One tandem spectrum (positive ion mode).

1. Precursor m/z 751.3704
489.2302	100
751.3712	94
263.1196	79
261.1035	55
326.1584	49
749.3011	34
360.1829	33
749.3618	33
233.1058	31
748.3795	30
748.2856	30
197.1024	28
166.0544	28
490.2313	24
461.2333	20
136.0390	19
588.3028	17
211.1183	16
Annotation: Main product ions: 588.3028 C38H39FN3O2+, 211.1183 C9H15N4O2+, 197.1024 C8H13N4O2+, 136.0390 C7H6NO2+. Formula C41H47FN8O5 ([M+H]+), rings plus double bonds: 22. No structure assigned. Retention 3.1 min.

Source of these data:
MS platform: impact HD
Study design: Bacterial strains (Paenibacillus peoriae, Pseudomonas fluorescens and an unknown Paenibacillus) were grown on ground coffee and sampled over a time course of 0 to 7 days. Coffee without inoculum serves as a matrix control.
Sample: time: day 4; run type: medium control; extract: 50% methanol in water; material: ground coffee culture extract
Dataset: Paenibacillus and Pseudomonas | coffee culture | MS POS
